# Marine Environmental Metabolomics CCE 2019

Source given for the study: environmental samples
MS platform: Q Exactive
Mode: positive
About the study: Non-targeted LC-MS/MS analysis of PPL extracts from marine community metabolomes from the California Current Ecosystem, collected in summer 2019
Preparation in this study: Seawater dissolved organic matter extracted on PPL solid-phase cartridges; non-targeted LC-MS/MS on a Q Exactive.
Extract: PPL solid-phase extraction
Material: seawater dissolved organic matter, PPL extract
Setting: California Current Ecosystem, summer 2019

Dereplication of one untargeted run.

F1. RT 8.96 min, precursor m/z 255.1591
• [81.0705 0.044] "C6H9+"
• [95.0861 0.050] "C7H11+"
• [107.0860 0.062] "C8H11+"
• [125.0235 0.231] "C6H5O3+"
• [125.0963 0.059] "C8H13O+"
• [143.0340 0.129] "C6H7O4+"
• [153.0911 0.118] "C9H13O2+"
• [167.1430 0.073] "C11H19O+"
• [181.0860 0.736] "C10H13O3+"
• [199.0966 1.000] "C10H15O4+"
• [209.1530 0.056]
• [237.1486 0.081] "C14H21O3+"
• [237.1849 0.208]
• [255.1592 0.175] "C14H23O4+ (precursor)"
C14H23O4+; most likely C14H22O4 as [M+H]+. No structure assigned.

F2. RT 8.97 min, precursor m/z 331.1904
• [95.0861 0.221] "C7H11+"
• [121.1015 0.218] "C9H13+"
• [145.1013 0.220] "C11H13+"
• [157.1016 0.235] "C12H13+"
• [169.1016 0.247] "C13H13+"
• [183.1168 0.244] "C14H15+"
• [211.1123 0.256] "C15H15O+"
• [253.1600 0.221] "C18H21O+"
• [271.1339 0.295] "C17H19O3+"
• [271.1679 0.332]
• [285.1853 0.403] "C19H25O2+"
• [289.1178 0.249]
• [313.1801 0.518] "C20H25O3+"
• [331.1908 1.000] "C20H27O4+ (precursor)"
Composition C20H27O4+; not identified further.

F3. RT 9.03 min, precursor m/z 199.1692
• [81.0705 0.570] "C6H9+"
• [83.0861 0.233] "C6H11+"
• [85.0654 1.000] "C5H9O+"
• [93.0704 0.198] "C7H9+"
• [95.0860 0.282] "C7H11+"
• [107.0859 0.241] "C8H11+"
• [109.1015 0.373] "C8H13+"
• [121.1014 0.158] "C9H13+"
• [123.1170 0.161] "C9H15+"
• [137.1325 0.126] "C10H17+"
• [149.1325 0.151] "C11H17+"
• [163.1481 0.265] "C12H19+"
• [181.1587 0.303] "C12H21O+"
• [199.1691 0.269] "C12H23O2+ (precursor)"
Composition C12H23O2+; not identified further.

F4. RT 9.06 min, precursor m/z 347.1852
• [107.0858 0.263] "C8H11+"
• [157.1012 0.306] "C12H13+"
• [185.1330 0.244] "C14H17+"
• [213.1275 0.223] "C15H17O+"
• [227.1068 0.259] "C15H15O2+"
• [241.1587 0.245] "C17H21O+"
• [255.1386 0.279] "C17H19O2+"
• [269.1545 0.397] "C18H21O2+"
• [283.1702 0.303] "C19H23O2+"
• [287.1648 0.310] "C18H23O3+"
• [301.1802 0.335] "C19H25O3+"
• [315.1594 0.247] "C19H23O4+"
• [329.1752 0.541] "C20H25O4+"
• [347.1857 1.000] "C20H27O5+ (precursor)"
Composition C20H27O5+; not identified further.

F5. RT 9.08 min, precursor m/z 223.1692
• [79.0549 0.245] "C6H7+"
• [81.0705 0.317] "C6H9+"
• [93.0704 0.348] "C7H9+"
• [95.0860 0.315] "C7H11+"
• [97.0653 0.736] "C6H9O+"
• [105.0703 0.326] "C8H9+"
• [107.0859 0.274] "C8H11+"
• [121.1014 0.566] "C9H13+"
• [131.0856 0.414]
• [145.1012 0.401] "C11H13+"
• [147.1169 1.000] "C11H15+"
• [149.0234 0.785]
• [187.1482 0.761] "C14H19+"
• [223.1692 0.998] "C14H23O2+ (precursor)"
Composition C14H23O2+; not identified further.

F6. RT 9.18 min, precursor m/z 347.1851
• [107.0859 0.276] "C8H11+"
• [119.0858 0.250] "C9H11+"
• [133.1013 0.330] "C10H13+"
• [157.1011 0.281] "C12H13+"
• [171.1170 0.254] "C13H15+"
• [227.1072 0.268] "C15H15O2+"
• [255.1372 0.276]
• [269.1537 0.370] "C18H21O2+"
• [283.1693 0.313]
• [287.1642 0.382] "C18H23O3+"
• [301.1797 0.280]
• [315.1591 0.294]
• [329.1753 0.446] "C20H25O4+"
• [347.1850 1.000] "C20H27O5+ (precursor)"
Composition C20H27O5+; not identified further.

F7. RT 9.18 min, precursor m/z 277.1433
• [149.0234 1.000] "C8H5O3+"
• [159.0805 0.045] "C11H11O+"
• [171.1167 0.042] "C13H15+"
• [203.1067 0.041] "C13H15O2+"
• [217.1225 0.057] "C14H17O2+"
• [259.1333 0.136] "C16H19O3+"
• [259.1693 0.053]
• [277.1439 0.209] "C16H21O4+ (precursor)"
Composition C16H21O4+; not identified further.

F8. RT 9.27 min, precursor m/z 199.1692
• [81.0705 0.382] "C6H9+"
• [83.0862 0.117] "C6H11+"
• [85.0654 1.000] "C5H9O+"
• [93.0704 0.101] "C7H9+"
• [95.0860 0.200] "C7H11+"
• [99.0809 0.725] "C6H11O+"
• [107.0858 0.125] "C8H11+"
• [109.1015 0.100] "C8H13+"
• [111.0808 0.104] "C7H11O+"
• [121.1015 0.096] "C9H13+"
• [123.1171 0.177] "C9H15+"
• [137.1326 0.143] "C10H17+"
• [163.1481 0.267] "C12H19+"
• [181.1587 0.400] "C12H21O+"
Composition C12H23O2+; not identified further.

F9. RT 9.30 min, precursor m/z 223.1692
• [91.0547 0.270] "C7H7+"
• [95.0860 0.398] "C7H11+"
• [107.0860 0.304] "C8H11+"
• [119.0858 0.760] "C9H11+"
• [121.1015 0.386] "C9H13+"
• [123.0807 1.000] "C8H11O+"
• [135.1170 0.295] "C10H15+"
• [137.0962 0.875] "C9H13O+"
• [139.1119 0.234] "C9H15O+"
• [149.0234 0.823]
• [163.1118 0.244] "C11H15O+"
• [177.1638 0.940] "C13H21+"
• [205.1586 0.363] "C14H21O+"
• [223.1687 0.604] "C14H23O2+ (precursor)"
Composition C14H23O2+; not identified further.

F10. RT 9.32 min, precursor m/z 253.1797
• [81.0705 0.501] "C6H9+"
• [83.0861 0.303] "C6H11+"
• [91.0547 0.435] "C7H7+"
• [93.0703 0.667] "C7H9+"
• [95.0860 0.636] "C7H11+"
• [107.0859 0.441] "C8H11+"
• [109.1015 0.448] "C8H13+"
• [119.0857 0.528] "C9H11+"
• [121.1013 0.509] "C9H13+"
• [133.1012 1.000] "C10H13+"
• [137.0961 0.308] "C9H13O+"
• [147.1168 0.289] "C11H15+"
• [189.1638 0.792] "C14H21+"
• [235.1691 0.363]
Composition C15H25O3+; not identified further.

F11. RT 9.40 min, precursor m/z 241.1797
• [81.0705 0.227] "C6H9+"
• [85.0654 0.289] "C5H9O+"
• [87.0810 0.816] "C5H11O+"
• [95.0497 0.859] "C6H7O+"
• [95.0862 0.201] "C7H11+"
• [109.0651 0.192] "C7H9O+"
• [111.0808 0.189] "C7H11O+"
• [121.1015 0.312] "C9H13+"
• [135.1169 0.194] "C10H15+"
• [153.1273 0.232] "C10H17O+"
• [155.0703 0.328] "C8H11O3+"
• [165.1275 0.513] "C11H17O+"
• [181.1224 1.000] "C11H17O2+"
• [223.1693 0.615] "C14H23O2+"
Composition C14H25O3+; not identified further.

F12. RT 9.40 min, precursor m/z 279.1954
• [81.0705 0.236] "C6H9+"
• [95.0861 0.263] "C7H11+"
• [111.0445 0.556] "C6H7O2+"
• [115.0393 0.281] "C5H7O3+"
• [121.1015 0.293] "C9H13+"
• [145.1014 0.232] "C11H13+"
• [149.0234 0.228]
• [149.0962 0.540] "C10H13O+"
• [163.1118 0.274] "C11H15O+"
• [167.0703 0.350] "C9H11O3+"
• [191.1068 0.476] "C12H15O2+"
• [205.1589 0.758] "C14H21O+"
• [223.1328 0.787] "C13H19O3+"
• [279.1958 1.000] "C17H27O3+ (precursor)"
Composition C17H27O3+; not identified further.
